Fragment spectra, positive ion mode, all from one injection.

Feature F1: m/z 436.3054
81.070  28 C6H9+;
95.086  28 C7H11+;
97.065  26 C6H9O+;
105.070  25 C8H9+;
107.086  36 C8H11+;
109.102  40 C8H13+;
119.086  26 C9H11+;
121.102  25;
125.096  21 C8H13O+;
133.102  21 C10H13+;
145.101  31 C11H13+;
157.102  23 C12H13+;
159.117  46 C12H15+;
171.117  24 C13H15+;
197.133  32;
211.149  25 C16H19+;
255.174  21;
337.252  82 C24H33O+ (CH9NO4 lost);
355.262  46;
365.248  73 C25H33O2+ (H9NO3 lost);
383.259  100 C25H35O3+ (2 H2O + NH3 lost);
401.271  72 C25H37O4+ (H2O + NH3 lost)
Result: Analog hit: 12-Ketolithocholic acid | CC(CCC(=O)O)C1CCC2C3CCC4CC(O)CCC4(C)C3CC(=O)C12C | [M+NH4]+ | delta +27.9949 | +CO. Formula C25H38O5, [M+NH4]+. The link is tentative. Eluted at 4.9 min.

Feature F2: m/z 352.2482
95.086  20 C7H11+;
109.102  14 C8H13+;
119.086  28 C9H11+;
121.102  20;
123.118  12 C9H15+;
133.102  16 C10H13+;
145.102  16 C11H13+;
147.117  12 C11H15+;
157.102  12 C12H13+ (C8H21NO4 lost);
159.117  14 C12H15+ (C8H19NO4 lost);
161.133  16 C12H17+ (C8H17NO4 lost);
171.118  14 C13H15+ (C7H19NO4 lost);
187.149  14 C14H19+ (C6H15NO4 lost);
189.165  23 C14H21+ (C6H13NO4 lost);
203.143  12 C14H19O+ (C6H15NO3 lost);
221.154  35 C14H21O2+ (C6H13NO2 lost);
271.206  14 C19H27O+ (CH7NO3 lost);
281.191  20 C20H25O+ (H9NO3 lost);
289.217  17 C19H29O2+ (CH5NO2 lost);
299.200  63;
317.211  100 C20H29O3+ (H2O + NH3 lost);
335.221  82 C20H31O4+ (NH3 lost)
Result: Ion C20H34NO4+, likely [M+NH4]+ of C20H30O4; structure open. Confidence 0.94. Eluted at 4.9 min.

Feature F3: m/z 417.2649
81.071  13 C6H9+;
93.071  11 C7H9+;
95.086  15 C7H11+;
105.071  15 C8H9+;
107.086  18 C8H11+;
109.102  22 C8H13+;
119.086  16 C9H11+;
121.102  12;
127.112  10;
131.087  11 C10H11+;
133.102  11 C10H13+;
143.086  11 C11H11+;
145.102  17 C11H13+;
157.102  11 C12H13+;
159.118  13 C12H15+;
171.118  12 C13H15+;
199.149  10 C15H19+;
353.250  13 C24H33O2+ (CH2O2 + H2O lost);
363.233  14 C25H31O2+ (3 H2O lost);
381.243  34 C25H33O3+ (2 H2O lost);
399.255  52 C25H35O4+ (H2O lost);
417.267  100 C25H37O5+ (precursor)
Result: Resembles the [M+H-H2O]+ spectrum of Gitoxigenin (CC12CCC(O)CC1CCC1C2CCC2(C)C(C3=CC(=O)OC3)C(O)CC12O, m/z 373.2373); the precursor differs by +C2H4O. That gives C25H37O5+. The link is tentative. Eluted at 4.9 min.

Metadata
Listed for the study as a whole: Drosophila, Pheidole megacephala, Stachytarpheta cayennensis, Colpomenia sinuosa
Acquired on: Q Exactive
Extract: methanol-water (7:3)
Method: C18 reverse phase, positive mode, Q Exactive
Latitude and longitude as deposited: 21.62 N, 158.01 W
Dataset: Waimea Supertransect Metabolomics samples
